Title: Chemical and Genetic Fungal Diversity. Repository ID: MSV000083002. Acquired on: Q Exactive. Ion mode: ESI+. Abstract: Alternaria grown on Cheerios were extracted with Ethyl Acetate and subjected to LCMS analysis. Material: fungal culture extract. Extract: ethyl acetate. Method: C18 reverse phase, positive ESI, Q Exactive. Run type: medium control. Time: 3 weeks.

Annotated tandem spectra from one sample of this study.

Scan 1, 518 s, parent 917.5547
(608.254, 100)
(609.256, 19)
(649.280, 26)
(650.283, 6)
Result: No confident match or formula.

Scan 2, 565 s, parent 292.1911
(69.070, 6) (C5H9+)
(97.101, 1)
(111.117, 2) (C8H15+ (loss of C9H11NO3))
(140.034, 27) (C6H6NO3+ (loss of C11H20))
(141.038, 1)
(154.050, 11) (C7H8NO3+ (loss of C10H18))
(168.066, 4) (C8H10NO3+ (loss of C9H16))
(180.066, 1) (C9H10NO3+ (loss of C8H16))
(182.081, 5) (C9H12NO3+ (loss of C8H14))
(194.081, 1) (C10H12NO3+ (loss of C7H14))
(196.097, 2) (C10H14NO3+ (loss of C7H12))
(208.097, 7) (C11H14NO3+ (loss of C6H12))
(222.112, 2) (C12H16NO3+ (loss of C5H10))
(229.086, 2)
(257.081, 8)
(275.091, 3)
(292.191, 100) (C17H26NO3+ (precursor))
Result: Ion C17H26NO3+, likely [M+H]+ of C17H25NO3; structure open.
Candidates for C17H25NO3 [M+H]+, with the chance of each: Fusaricide, CCC1Oc2ccn(O)c(=O)c2C2C(C)CC(C)CC12C, p=22%; Chromenopyridin A, COn1ccc2c(c1=O)C1C(C)CC(C)CC1(C)C(C)O2, p=3%; CCC1CC(C)CC2(C)C(C)Oc3ccn(O)c(=O)c3C12 (in silico), p=3%; something else, p=72%

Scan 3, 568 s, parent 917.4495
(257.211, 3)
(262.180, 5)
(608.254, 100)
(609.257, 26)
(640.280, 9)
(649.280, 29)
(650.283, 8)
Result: Unassigned.

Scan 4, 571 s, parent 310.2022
(59.049, 4)
(69.070, 6) (C5H9+)
(81.070, 4)
(83.086, 4) (C6H11+)
(95.086, 4)
(97.101, 13) (C7H13+)
(136.062, 5)
(140.034, 76) (C6H6NO3+ (loss of C11H22O))
(154.050, 38) (C7H8NO3+ (loss of C10H20O))
(168.066, 7) (C8H10NO3+ (loss of C9H18O))
(180.065, 3)
(182.081, 17) (C9H12NO3+ (loss of C8H16O))
(194.081, 4)
(196.097, 4) (C10H14NO3+ (loss of C7H14O))
(208.097, 14) (C11H14NO3+ (loss of C6H14O))
(222.113, 3)
(278.175, 100) (C16H24NO3+ (loss of CH4O))
(279.179, 10)
(292.191, 16) (C17H26NO3+ (loss of H2O))
(293.216, 3)
Result: Ion C17H28NO4+, likely [M+H]+ of C17H27NO4; structure open.

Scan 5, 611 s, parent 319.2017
(140.034, 10) (C6H6NO3+ (loss of C12H21N))
(154.050, 4)
(278.175, 100) (C16H24NO3+ (loss of C2H3N))
(279.178, 11)
Result: Ion formula C18H27N2O3+; adduct and structure open. This ion alone may not settle the call.

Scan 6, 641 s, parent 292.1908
(55.055, 1) (C4H7+)
(69.070, 5) (C5H9+)
(81.070, 1) (C6H9+)
(83.085, 1)
(95.085, 1) (C7H11+ (loss of C10H15NO3))
(97.101, 2) (C7H13+ (loss of C10H13NO3))
(111.117, 1) (C8H15+ (loss of C9H11NO3))
(137.059, 1)
(137.132, 1)
(140.034, 23) (C6H6NO3+ (loss of C11H20))
(154.050, 13) (C7H8NO3+ (loss of C10H18))
(168.066, 6) (C8H10NO3+ (loss of C9H16))
(180.065, 1) (C9H10NO3+ (loss of C8H16))
(182.081, 4) (C9H12NO3+ (loss of C8H14))
(194.081, 1) (C10H12NO3+ (loss of C7H14))
(196.097, 3) (C10H14NO3+ (loss of C7H12))
(201.091, 1)
(208.097, 5) (C11H14NO3+ (loss of C6H12))
(211.075, 1)
(213.091, 2)
(222.112, 3) (C12H16NO3+ (loss of C5H10))
(229.086, 5)
(231.102, 1)
(239.071, 1)
(257.081, 22)
(275.091, 7)
(275.199, 1)
(292.190, 100) (C17H26NO3+ (precursor))
Result: Ion C17H26NO3+, likely [M+H]+ of C17H25NO3; structure open.
Candidates for C17H25NO3 [M+H]+, with the chance of each: Fusaricide, CCC1Oc2ccn(O)c(=O)c2C2C(C)CC(C)CC12C, p=22%; Chromenopyridin A, COn1ccc2c(c1=O)C1C(C)CC(C)CC1(C)C(C)O2, p=3%; CCC1CC(C)CC2(C)C(C)Oc3ccn(O)c(=O)c3C12 (in silico), p=3%; something else, p=72%

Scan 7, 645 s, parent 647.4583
(57.070, 32) (C4H9+)
(91.054, 2) (C7H7+)
(105.070, 1) (C8H9+)
(133.102, 2) (C10H13+)
(147.117, 26) (C11H15+)
(148.120, 1)
(161.133, 2) (C12H17+)
(189.164, 5) (C14H21+)
(235.052, 9) (C12H12O3P+)
(291.115, 23) (C16H20O3P+)
(292.118, 2)
(329.165, 2)
(347.177, 24) (C20H28O3P+)
(348.181, 3)
(367.146, 1) (C22H24O3P+)
(385.230, 5)
(403.240, 3) (C24H36O3P+)
(423.210, 2) (C26H32O3P+)
(441.292, 21)
(442.296, 3)
(479.273, 2) (C30H40O3P+ (loss of C12H24))
(535.333, 3) (C34H48O3P+ (loss of C8H16))
(591.396, 5) (C38H56O3P+ (loss of C4H8))
(592.398, 1)
(606.259, 13)
(607.265, 3)
(647.458, 100) (C42H64O3P+ (precursor))
Result: Ion C42H64O3P+, likely [M+H]+ of C42H63O3P; structure open.
Candidates for C42H63O3P [M+H]+, with the chance of each: Irgafos 168, CC(C)(C)c1ccc(OP(Oc2ccc(C(C)(C)C)cc2C(C)(C)C)Oc2ccc(C(C)(C)C)cc2C(C)(C)C)c(C(C)(C)C)c1, p=30%; tris(3,5-ditert-butylphenyl) phosphite, CC(C)(C)c1cc(OP(Oc2cc(C(C)(C)C)cc(C(C)(C)C)c2)Oc2cc(C(C)(C)C)cc(C(C)(C)C)c2)cc(C(C)(C)C)c1, p=7%; something else, p=63%

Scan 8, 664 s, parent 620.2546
(57.070, 3)
(67.054, 4)
(69.070, 5) (C5H9+)
(81.070, 6) (C6H9+)
(83.085, 3)
(95.086, 6) (C7H11+)
(97.101, 4)
(107.085, 3)
(109.101, 4)
(123.117, 4) (C9H15+)
(124.039, 14)
(137.133, 5) (C10H17+)
(138.055, 14)
(150.055, 15) (C8H8NO2+)
(164.070, 15) (C9H10NO2+)
(176.071, 4)
(178.086, 11) (C10H12NO2+)
(190.087, 4)
(204.101, 4) (C12H14NO2+)
(258.149, 8) (C16H20NO2+)
(260.165, 100) (C16H22NO2+)
(261.169, 8)
(620.254, 60) (C27H42NO15+ (precursor))
Result: Level 4: C27H42NO15+.
